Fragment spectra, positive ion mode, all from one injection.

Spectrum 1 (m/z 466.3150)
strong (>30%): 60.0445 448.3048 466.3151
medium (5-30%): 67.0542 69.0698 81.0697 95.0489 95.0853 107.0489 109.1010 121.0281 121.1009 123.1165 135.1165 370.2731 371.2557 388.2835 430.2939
The ion is C26H44NO6+. (p = 0.99). Retention time: 6.2 min.
Peaks:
- m/z 60.0445 C2H6NO+
- m/z 67.0542 C5H7+
- m/z 69.0698 C5H9+
- m/z 81.0697 C6H9+
- m/z 95.0489 C6H7O+
- m/z 95.0853 C7H11+
- m/z 107.0489 C7H7O+
- m/z 109.1010 C8H13+
- m/z 121.0281 C7H5O2+
- m/z 121.1009 C9H13+
- m/z 123.1165 C9H15+
- m/z 135.1165 C10H15+
- m/z 370.2731 C24H36NO2+ loss of C2H8O4
- m/z 388.2835 C24H38NO3+ loss of C2H6O3
- m/z 430.2939 C26H40NO4+ loss of 2 H2O
- m/z 448.3048 C26H42NO5+ loss of H2O
- m/z 466.3151 C26H44NO6+ (precursor)

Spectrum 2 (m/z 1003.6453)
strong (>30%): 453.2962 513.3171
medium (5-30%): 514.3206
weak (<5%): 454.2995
The ion is C58H92NaO12+. (p = 0.98). Retention time: 6.5 min.
Peaks:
- m/z 453.2962 C27H42NaO4+
- m/z 513.3171 C29H46NaO6+

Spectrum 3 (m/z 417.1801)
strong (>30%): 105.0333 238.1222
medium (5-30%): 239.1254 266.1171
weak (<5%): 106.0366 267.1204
Ion C25H25N2O4+, likely [M+H]+ of C25H24N2O4; structure open. (p = 0.97). Retention time: 6.6 min.
Peaks:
- m/z 105.0333 C7H5O+
- m/z 238.1222 C16H16NO+ loss of C9H9NO3
- m/z 266.1171 C17H16NO2+ loss of C8H9NO2

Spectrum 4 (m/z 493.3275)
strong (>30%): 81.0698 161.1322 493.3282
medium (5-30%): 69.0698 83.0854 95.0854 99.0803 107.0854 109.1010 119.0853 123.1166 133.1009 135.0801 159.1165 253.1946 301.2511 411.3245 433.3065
Ion C30H46NaO4+, likely [M+Na]+ of C30H46O4; structure open. (p = 0.99). Retention time: 7.6 min.
Peaks:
- m/z 69.0698 C5H9+
- m/z 81.0698 C6H9+
- m/z 83.0854 C6H11+
- m/z 95.0854 C7H11+
- m/z 99.0803 C6H11O+
- m/z 107.0854 C8H11+
- m/z 109.1010 C8H13+
- m/z 119.0853 C9H11+
- m/z 123.1166 C9H15+
- m/z 133.1009 C10H13+
- m/z 135.0801 C9H11O+
- m/z 159.1165 C12H15+
- m/z 161.1322 C12H17+
- m/z 253.1946 C19H25+
- m/z 301.2511 C21H33O+ loss of C9H13NaO3
- m/z 411.3245 C28H43O2+ loss of C2H3NaO2
- m/z 433.3065 C28H42NaO2+ loss of C2H4O2
- m/z 493.3282 C30H46NaO4+ (precursor)

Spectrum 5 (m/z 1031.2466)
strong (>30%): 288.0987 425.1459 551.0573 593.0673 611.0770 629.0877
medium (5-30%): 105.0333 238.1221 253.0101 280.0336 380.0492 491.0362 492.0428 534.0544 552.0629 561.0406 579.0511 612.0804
Unknown. Retention time: 5.9 min.

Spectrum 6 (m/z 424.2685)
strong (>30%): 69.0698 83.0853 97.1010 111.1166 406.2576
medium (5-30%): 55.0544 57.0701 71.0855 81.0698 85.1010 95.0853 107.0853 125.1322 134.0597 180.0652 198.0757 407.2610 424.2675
The ion is C23H38NO6+. (p = 0.98). Retention time: 6.1 min.
Peaks:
- m/z 55.0544 C4H7+
- m/z 57.0701 C4H9+
- m/z 69.0698 C5H9+
- m/z 71.0855 C5H11+
- m/z 81.0698 C6H9+
- m/z 83.0853 C6H11+
- m/z 85.1010 C6H13+
- m/z 95.0853 C7H11+
- m/z 97.1010 C7H13+
- m/z 107.0853 C8H11+
- m/z 111.1166 C8H15+
- m/z 125.1322 C9H17+
- m/z 134.0597 C8H8NO+
- m/z 180.0652 C9H10NO3+
- m/z 198.0757 C9H12NO4+
- m/z 406.2576 C23H36NO5+ loss of H2O
- m/z 424.2675 C23H38NO6+ (precursor)

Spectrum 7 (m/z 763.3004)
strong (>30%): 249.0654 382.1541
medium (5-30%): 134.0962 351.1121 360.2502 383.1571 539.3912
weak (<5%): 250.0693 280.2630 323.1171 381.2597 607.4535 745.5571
The ion is C48H39N6O4+. Likely class: Pyrimidodiazepines. (p = 0.92). Retention time: 6.0 min.
Peaks:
- m/z 134.0962 C9H12N+
- m/z 249.0654 C15H9N2O2+
- m/z 323.1171 C22H15N2O+
- m/z 351.1121 C23H15N2O2+
- m/z 382.1541 C24H20N3O2+

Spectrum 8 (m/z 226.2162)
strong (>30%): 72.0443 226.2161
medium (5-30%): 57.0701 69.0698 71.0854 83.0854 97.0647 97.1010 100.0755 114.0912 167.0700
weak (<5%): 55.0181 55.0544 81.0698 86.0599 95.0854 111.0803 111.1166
Ion C14H28NO+, likely [M+H]+ of C14H27NO; structure open. (p = 0.97). Retention time: 6.6 min.
Peaks:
- m/z 55.0181 C3H3O+ loss of C11H25N
- m/z 55.0544 C4H7+ loss of C10H21NO
- m/z 57.0701 C4H9+ loss of C10H19NO
- m/z 69.0698 C5H9+ loss of C9H19NO
- m/z 71.0854 C5H11+ loss of C9H17NO
- m/z 72.0443 C3H6NO+ loss of C11H22
- m/z 81.0698 C6H9+ loss of C8H19NO
- m/z 83.0854 C6H11+ loss of C8H17NO
- m/z 86.0599 C4H8NO+ loss of C10H20
- m/z 95.0854 C7H11+ loss of C7H17NO
- m/z 97.0647 C6H9O+ loss of C8H19N
- m/z 97.1010 C7H13+ loss of C7H15NO
- m/z 100.0755 C5H10NO+ loss of C9H18
- m/z 111.0803 C7H11O+ loss of C7H17N
- m/z 111.1166 C8H15+ loss of C6H13NO
- m/z 114.0912 C6H12NO+ loss of C8H16
- m/z 226.2161 C14H28NO+ (precursor)

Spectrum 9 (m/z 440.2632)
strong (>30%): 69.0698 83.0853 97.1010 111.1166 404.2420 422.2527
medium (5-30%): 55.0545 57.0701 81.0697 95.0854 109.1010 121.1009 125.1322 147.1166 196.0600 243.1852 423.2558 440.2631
The ion is C23H38NO7+. (p = 0.93). Retention time: 6.3 min.
Peaks:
- m/z 55.0545 C4H7+
- m/z 57.0701 C4H9+
- m/z 69.0698 C5H9+
- m/z 81.0697 C6H9+
- m/z 83.0853 C6H11+
- m/z 95.0854 C7H11+
- m/z 97.1010 C7H13+
- m/z 109.1010 C8H13+
- m/z 111.1166 C8H15+
- m/z 121.1009 C9H13+
- m/z 125.1322 C9H17+
- m/z 147.1166 C11H15+
- m/z 196.0600 C9H10NO4+
- m/z 404.2420 C23H34NO5+ loss of 2 H2O
- m/z 422.2527 C23H36NO6+ loss of H2O
- m/z 440.2631 C23H38NO7+ (precursor)

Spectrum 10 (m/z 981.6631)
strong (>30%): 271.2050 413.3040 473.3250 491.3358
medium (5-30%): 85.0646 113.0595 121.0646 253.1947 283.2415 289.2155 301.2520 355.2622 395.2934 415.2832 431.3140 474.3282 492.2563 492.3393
The ion is C58H93O12+. (p = 0.97). Retention time: 6.5 min.
Peaks:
- m/z 85.0646 C5H9O+
- m/z 113.0595 C6H9O2+
- m/z 121.0646 C8H9O+
- m/z 253.1947 C19H25+
- m/z 271.2050 C19H27O+
- m/z 283.2415 C21H31+
- m/z 289.2155 C19H29O2+
- m/z 301.2520 C21H33O+
- m/z 355.2622 C24H35O2+
- m/z 395.2934 C27H39O2+
- m/z 413.3040 C27H41O3+
- m/z 415.2832 C26H39O4+
- m/z 431.3140 C27H43O4+
- m/z 473.3250 C29H45O5+
- m/z 491.3358 C29H47O6+

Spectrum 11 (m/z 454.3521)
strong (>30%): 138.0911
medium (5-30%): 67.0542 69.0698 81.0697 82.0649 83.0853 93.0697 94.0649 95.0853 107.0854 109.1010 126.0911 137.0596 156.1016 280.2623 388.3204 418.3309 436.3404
The ion is C26H48NO5+. (p = 0.93). Retention time: 7.4 min.
Peaks:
- m/z 67.0542 C5H7+
- m/z 69.0698 C5H9+
- m/z 81.0697 C6H9+
- m/z 82.0649 C5H8N+
- m/z 83.0853 C6H11+
- m/z 93.0697 C7H9+
- m/z 94.0649 C6H8N+
- m/z 95.0853 C7H11+
- m/z 107.0854 C8H11+
- m/z 109.1010 C8H13+
- m/z 126.0911 C7H12NO+
- m/z 137.0596 C8H9O2+
- m/z 138.0911 C8H12NO+
- m/z 156.1016 C8H14NO2+
- m/z 280.2623 C18H34NO+ loss of C8H14O4
- m/z 388.3204 C25H42NO2+ loss of CH6O3
- m/z 418.3309 C26H44NO3+ loss of 2 H2O
- m/z 436.3404 C26H46NO4+ loss of H2O

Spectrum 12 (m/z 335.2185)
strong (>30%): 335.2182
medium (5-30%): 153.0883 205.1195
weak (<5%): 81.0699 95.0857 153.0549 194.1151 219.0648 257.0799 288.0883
Ion C18H32NaO4+, likely [M+Na]+ of C18H32O4; structure open. (p = 0.95). Retention time: 6.3 min.
Chance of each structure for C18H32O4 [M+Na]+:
- 11-heptanoyloxyundec-9-enoic acid, CCCCCCC(=O)OCC=CCCCCCCCC(=O)O: 0.13
- CCCCCCC(=O)OOC(=O)C1CC(C)CCC1C(C)C: 0.04
- Peniciginseng B, CCCCCC(O)C1CC=CC(CCCCCCC(=O)O)O1: 0.03
- none of these: 0.80
Peaks:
- m/z 153.0549 C8H9O3+ loss of C10H23NaO
- m/z 153.0883 C7H14NaO2+ loss of C11H18O2
- m/z 205.1195 C11H18NaO2+ loss of C7H14O2
- m/z 335.2182 C18H32NaO4+ (precursor)

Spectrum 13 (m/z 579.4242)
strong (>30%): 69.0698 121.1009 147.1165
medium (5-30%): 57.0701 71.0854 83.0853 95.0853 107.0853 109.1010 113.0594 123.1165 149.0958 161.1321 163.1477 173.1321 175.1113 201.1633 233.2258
Ion C34H59O7+, likely [M+H]+ of C34H58O7; structure open. (p = 0.75). Retention time: 6.4 min.
Peaks:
- m/z 57.0701 C4H9+
- m/z 69.0698 C5H9+
- m/z 71.0854 C5H11+
- m/z 83.0853 C6H11+
- m/z 95.0853 C7H11+
- m/z 107.0853 C8H11+
- m/z 109.1010 C8H13+
- m/z 113.0594 C6H9O2+
- m/z 121.1009 C9H13+
- m/z 123.1165 C9H15+
- m/z 147.1165 C11H15+
- m/z 149.0958 C10H13O+
- m/z 161.1321 C12H17+
- m/z 163.1477 C12H19+
- m/z 173.1321 C13H17+
- m/z 175.1113 C12H15O+
- m/z 201.1633 C15H21+
- m/z 233.2258 C17H29+

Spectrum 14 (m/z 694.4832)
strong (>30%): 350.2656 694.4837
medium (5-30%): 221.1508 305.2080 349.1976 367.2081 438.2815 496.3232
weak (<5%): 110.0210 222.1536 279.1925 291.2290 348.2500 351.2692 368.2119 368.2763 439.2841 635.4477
Not annotated. Retention time: 6.3 min.

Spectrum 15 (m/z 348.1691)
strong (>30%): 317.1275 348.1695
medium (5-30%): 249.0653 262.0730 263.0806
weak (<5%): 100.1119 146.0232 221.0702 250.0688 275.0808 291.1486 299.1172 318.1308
Ion C21H22N3O2+, likely [M+H]+ of C21H21N3O2; structure open. Likely class: Pyrimidodiazepines. (p = 0.96). Retention time: 5.8 min.
Chance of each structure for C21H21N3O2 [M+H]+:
- CC(C)CC1c2nc3ccccc3c(=O)n2-c2ccccc2C(=O)N1C (in silico): 0.11
- none of these: 0.89
Peaks:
- m/z 100.1119 C6H14N+
- m/z 249.0653 C15H9N2O2+ loss of C6H13N
- m/z 262.0730 C16H10N2O2+•
- m/z 263.0806 C16H11N2O2+ loss of C5H11N
- m/z 275.0808 C17H11N2O2+ loss of C4H11N
- m/z 291.1486 C19H19N2O+ loss of C2H3NO
- m/z 299.1172 C20H15N2O+ loss of CH7NO
- m/z 317.1275 C20H17N2O2+ loss of CH5N
- m/z 348.1695 C21H22N3O2+ (precursor)

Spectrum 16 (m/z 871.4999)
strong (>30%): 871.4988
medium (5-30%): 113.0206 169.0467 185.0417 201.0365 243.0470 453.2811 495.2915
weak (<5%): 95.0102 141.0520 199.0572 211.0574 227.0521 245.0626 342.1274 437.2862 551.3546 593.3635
Unknown. Retention time: 6.5 min.

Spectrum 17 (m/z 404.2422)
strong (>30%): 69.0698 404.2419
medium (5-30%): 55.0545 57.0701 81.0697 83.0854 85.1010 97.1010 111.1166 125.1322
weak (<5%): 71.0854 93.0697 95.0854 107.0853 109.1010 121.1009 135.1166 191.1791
Best ion formula, uncertain: C23H34NO5+. (p = 0.76). Retention time: 6.2 min.
Peaks:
- m/z 55.0545 C4H7+
- m/z 57.0701 C4H9+
- m/z 69.0698 C5H9+
- m/z 71.0854 C5H11+
- m/z 81.0697 C6H9+
- m/z 83.0854 C6H11+
- m/z 85.1010 C6H13+
- m/z 93.0697 C7H9+
- m/z 95.0854 C7H11+
- m/z 97.1010 C7H13+
- m/z 107.0853 C8H11+
- m/z 109.1010 C8H13+
- m/z 111.1166 C8H15+
- m/z 121.1009 C9H13+
- m/z 125.1322 C9H17+
- m/z 135.1166 C10H15+
- m/z 191.1791 C14H23+
- m/z 404.2419 C23H34NO5+ (precursor)

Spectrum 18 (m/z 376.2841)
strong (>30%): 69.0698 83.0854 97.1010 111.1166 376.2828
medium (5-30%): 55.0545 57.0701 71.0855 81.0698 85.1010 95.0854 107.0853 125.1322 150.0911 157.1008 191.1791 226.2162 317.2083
Best ion formula, uncertain: C23H38NO3+. (p = 0.63). Retention time: 6.6 min.
Peaks:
- m/z 55.0545 C4H7+
- m/z 57.0701 C4H9+
- m/z 69.0698 C5H9+
- m/z 71.0855 C5H11+
- m/z 81.0698 C6H9+
- m/z 83.0854 C6H11+
- m/z 85.1010 C6H13+
- m/z 95.0854 C7H11+
- m/z 97.1010 C7H13+
- m/z 107.0853 C8H11+
- m/z 111.1166 C8H15+
- m/z 125.1322 C9H17+
- m/z 150.0911 C9H12NO+
- m/z 157.1008 C12H13+
- m/z 191.1791 C14H23+ loss of C9H15NO3
- m/z 226.2162 C14H28NO+ loss of C9H10O2
- m/z 376.2828 C23H38NO3+ (precursor)

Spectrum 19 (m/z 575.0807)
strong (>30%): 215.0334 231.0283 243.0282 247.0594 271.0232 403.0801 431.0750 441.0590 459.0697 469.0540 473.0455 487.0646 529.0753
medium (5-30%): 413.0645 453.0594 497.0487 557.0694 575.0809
The ion is C29H19O13+. (p = 0.97). Retention time: 5.9 min.
Peaks:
- m/z 215.0334 C12H7O4+
- m/z 231.0283 C12H7O5+
- m/z 243.0282 C13H7O5+
- m/z 247.0594 C13H11O5+
- m/z 403.0801 C23H15O7+ loss of C6H4O6
- m/z 413.0645 C24H13O7+ loss of C5H6O6
- m/z 431.0750 C24H15O8+ loss of C5H4O5
- m/z 441.0590 C25H13O8+ loss of C4H6O5
- m/z 459.0697 C25H15O9+ loss of C4H4O4
- m/z 487.0646 C26H15O10+ loss of C3H4O3
- m/z 529.0753 C28H17O11+ loss of CH2O2
- m/z 557.0694 C29H17O12+ loss of H2O
- m/z 575.0809 C29H19O13+ (precursor)

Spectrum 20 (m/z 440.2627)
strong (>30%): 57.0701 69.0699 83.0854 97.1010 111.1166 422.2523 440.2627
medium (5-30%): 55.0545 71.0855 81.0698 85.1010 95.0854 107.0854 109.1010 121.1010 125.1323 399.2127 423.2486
The ion is C23H38NO7+. (p = 0.93). Retention time: 5.7 min.
Peaks:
- m/z 55.0545 C4H7+
- m/z 57.0701 C4H9+
- m/z 69.0699 C5H9+
- m/z 71.0855 C5H11+
- m/z 81.0698 C6H9+
- m/z 83.0854 C6H11+
- m/z 85.1010 C6H13+
- m/z 95.0854 C7H11+
- m/z 97.1010 C7H13+
- m/z 107.0854 C8H11+
- m/z 109.1010 C8H13+
- m/z 111.1166 C8H15+
- m/z 121.1010 C9H13+
- m/z 125.1323 C9H17+
- m/z 422.2523 C23H36NO6+ loss of H2O
- m/z 440.2627 C23H38NO7+ (precursor)

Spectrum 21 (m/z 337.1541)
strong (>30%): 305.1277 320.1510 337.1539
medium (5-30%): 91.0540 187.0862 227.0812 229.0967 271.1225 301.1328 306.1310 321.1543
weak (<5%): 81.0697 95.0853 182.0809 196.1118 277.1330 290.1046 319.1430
Ion C20H21N2O3+, likely [M+H]+ of C20H20N2O3; structure open. (p = 0.92). Retention time: 6.5 min.
Peaks:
- m/z 91.0540 C7H7+
- m/z 182.0809 C9H12NO3+ loss of C11H9N
- m/z 187.0862 C11H11N2O+ loss of C9H10O2
- m/z 196.1118 C14H14N+ loss of C6H7NO3
- m/z 227.0812 C13H11N2O2+ loss of C7H10O
- m/z 229.0967 C13H13N2O2+ loss of C7H8O
- m/z 271.1225 C19H15N2+ loss of CH6O3
- m/z 277.1330 C18H17N2O+ loss of C2H4O2
- m/z 301.1328 C20H17N2O+ loss of 2 H2O
- m/z 305.1277 C19H17N2O2+ loss of CH4O
- m/z 319.1430 C20H19N2O2+ loss of H2O
- m/z 320.1510 C20H20N2O2+•
- m/z 337.1539 C20H21N2O3+ (precursor)

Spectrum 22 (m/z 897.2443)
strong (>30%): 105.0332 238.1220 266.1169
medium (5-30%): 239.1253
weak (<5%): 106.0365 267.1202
Unassigned. Retention time: 6.4 min.

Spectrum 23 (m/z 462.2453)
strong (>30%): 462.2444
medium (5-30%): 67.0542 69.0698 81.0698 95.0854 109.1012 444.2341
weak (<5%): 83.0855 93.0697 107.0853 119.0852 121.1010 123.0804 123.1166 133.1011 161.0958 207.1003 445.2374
Ion C23H37NNaO7+, likely [M+Na]+ of C23H37NO7; structure open. (p = 0.91). Retention time: 6.5 min.
Peaks:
- m/z 67.0542 C5H7+
- m/z 69.0698 C5H9+
- m/z 81.0698 C6H9+
- m/z 83.0855 C6H11+
- m/z 93.0697 C7H9+
- m/z 95.0854 C7H11+
- m/z 107.0853 C8H11+
- m/z 109.1012 C8H13+
- m/z 119.0852 C9H11+
- m/z 121.1010 C9H13+
- m/z 123.0804 C8H11O+
- m/z 123.1166 C9H15+
- m/z 133.1011 C10H13+
- m/z 161.0958 C11H13O+
- m/z 207.1003 C12H15O3+
- m/z 444.2341 C23H35NNaO6+ loss of H2O
- m/z 462.2444 C23H37NNaO7+ (precursor)

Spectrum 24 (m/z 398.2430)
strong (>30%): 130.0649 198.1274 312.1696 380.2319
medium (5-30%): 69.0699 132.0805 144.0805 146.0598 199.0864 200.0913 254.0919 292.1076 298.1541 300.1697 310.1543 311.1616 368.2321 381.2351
Ion C23H32N3O3+, likely [M+H]+ of C23H31N3O3; structure open. (p = 0.98). Retention time: 6.9 min.
Peaks:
- m/z 69.0699 C5H9+
- m/z 130.0649 C9H8N+
- m/z 132.0805 C9H10N+
- m/z 144.0805 C10H10N+
- m/z 146.0598 C9H8NO+
- m/z 198.1274 C14H16N+
- m/z 199.0864 C12H11N2O+ loss of C11H21NO2
- m/z 254.0919 C14H12N3O2+ loss of C9H20O
- m/z 298.1541 C17H20N3O2+ loss of C6H12O
- m/z 300.1697 C17H22N3O2+ loss of C6H10O
- m/z 310.1543 C18H20N3O2+ loss of C5H12O
- m/z 311.1616 C18H21N3O2+•
- m/z 312.1696 C18H22N3O2+ loss of C5H10O
- m/z 368.2321 C22H30N3O2+ loss of CH2O
- m/z 380.2319 C23H30N3O2+ loss of H2O

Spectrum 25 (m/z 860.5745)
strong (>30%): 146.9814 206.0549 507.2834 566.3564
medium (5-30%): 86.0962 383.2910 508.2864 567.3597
No confident match or formula. Retention time: 6.7 min.

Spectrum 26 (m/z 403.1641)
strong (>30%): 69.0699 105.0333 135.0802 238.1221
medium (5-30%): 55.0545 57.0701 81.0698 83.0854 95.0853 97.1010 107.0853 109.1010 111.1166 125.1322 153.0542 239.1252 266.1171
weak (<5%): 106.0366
Ion C24H23N2O4+, likely [M+H]+ of C24H22N2O4; structure open. (p = 0.91). Retention time: 6.1 min.
Peaks:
- m/z 55.0545 C4H7+
- m/z 57.0701 C4H9+
- m/z 69.0699 C5H9+
- m/z 81.0698 C6H9+
- m/z 83.0854 C6H11+
- m/z 95.0853 C7H11+
- m/z 97.1010 C7H13+
- m/z 105.0333 C7H5O+
- m/z 107.0853 C8H11+
- m/z 109.1010 C8H13+
- m/z 111.1166 C8H15+
- m/z 135.0802 C9H11O+
- m/z 153.0542 C8H9O3+
- m/z 238.1221 C16H16NO+ loss of C8H7NO3
- m/z 266.1171 C17H16NO2+ loss of C7H7NO2

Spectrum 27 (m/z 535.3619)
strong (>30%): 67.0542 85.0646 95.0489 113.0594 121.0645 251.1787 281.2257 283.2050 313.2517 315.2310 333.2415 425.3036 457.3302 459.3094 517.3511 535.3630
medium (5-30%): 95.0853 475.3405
The ion is C31H51O7+. (p = 1.00). Retention time: 7.4 min.
Peaks:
- m/z 67.0542 C5H7+
- m/z 85.0646 C5H9O+
- m/z 95.0489 C6H7O+
- m/z 95.0853 C7H11+
- m/z 113.0594 C6H9O2+
- m/z 121.0645 C8H9O+
- m/z 251.1787 C19H23+
- m/z 281.2257 C21H29+
- m/z 283.2050 C20H27O+
- m/z 313.2517 C22H33O+
- m/z 315.2310 C21H31O2+
- m/z 333.2415 C21H33O3+
- m/z 425.3036 C28H41O3+ loss of C3H10O4
- m/z 457.3302 C29H45O4+ loss of C2H6O3
- m/z 459.3094 C28H43O5+ loss of C3H8O2
- m/z 475.3405 C29H47O5+ loss of C2H4O2
- m/z 517.3511 C31H49O6+ loss of H2O
- m/z 535.3630 C31H51O7+ (precursor)

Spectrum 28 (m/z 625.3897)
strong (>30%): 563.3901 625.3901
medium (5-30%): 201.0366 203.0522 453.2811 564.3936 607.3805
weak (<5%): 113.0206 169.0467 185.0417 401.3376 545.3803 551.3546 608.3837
Ion C32H58NaO10+, likely [M+Na]+ of C32H58O10; structure open. (p = 0.97). Retention time: 6.5 min.
Chance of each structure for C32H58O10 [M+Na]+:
- Bionectriol B, CCC(C)CC(C)CC(C)C(OC1OC(CO)C(O)C(O)C1O)C(C)C=C(C)C(O)C(C)C=C(C)C(O)C(C)C(=O)O: 0.22
- none of these: 0.78
Peaks:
- m/z 113.0206 C3H6NaO3+
- m/z 169.0467 C6H10NaO4+
- m/z 185.0417 C6H10NaO5+
- m/z 201.0366 C6H10NaO6+
- m/z 203.0522 C6H12NaO6+
- m/z 401.3376 C25H46NaO2+
- m/z 453.2811 C23H42NaO7+ loss of C9H16O3
- m/z 545.3803 C31H54NaO6+ loss of CH4O4
- m/z 551.3546 C29H52NaO8+ loss of C3H6O2
- m/z 563.3901 C31H56NaO7+ loss of CH2O3
- m/z 607.3805 C32H56NaO9+ loss of H2O
- m/z 625.3901 C32H58NaO10+ (precursor)

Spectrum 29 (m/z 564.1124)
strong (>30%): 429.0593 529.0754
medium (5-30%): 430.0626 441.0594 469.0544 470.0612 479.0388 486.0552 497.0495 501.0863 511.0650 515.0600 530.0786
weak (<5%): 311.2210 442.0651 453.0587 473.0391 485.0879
Ion C28H22NO12+, likely [M+NH4]+ of C28H18O12; structure open. (p = 0.98). Retention time: 6.0 min.
Peaks:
- m/z 429.0593 C24H13O8+ loss of C4H9NO4
- m/z 441.0594 C25H13O8+ loss of C3H9NO4
- m/z 470.0612 C26H14O9+•
- m/z 511.0650 C28H15O10+ loss of 2 H2O + NH3
- m/z 515.0600 C27H15O11+ loss of CH7NO
- m/z 529.0754 C28H17O11+ loss of H2O + NH3

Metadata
Species named by the depositors: Alternaria
MS platform: Q Exactive
Preparation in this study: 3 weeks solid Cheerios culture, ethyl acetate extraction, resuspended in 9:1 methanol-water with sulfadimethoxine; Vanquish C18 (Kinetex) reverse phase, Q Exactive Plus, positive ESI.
Material: fungal culture extract
Extract: ethyl acetate
Method: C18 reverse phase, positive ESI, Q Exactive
Time: 3 weeks
Dataset: Chemical and Genetic Fungal Diversity
Tags: LCMS, ALTERNARIA
Accession: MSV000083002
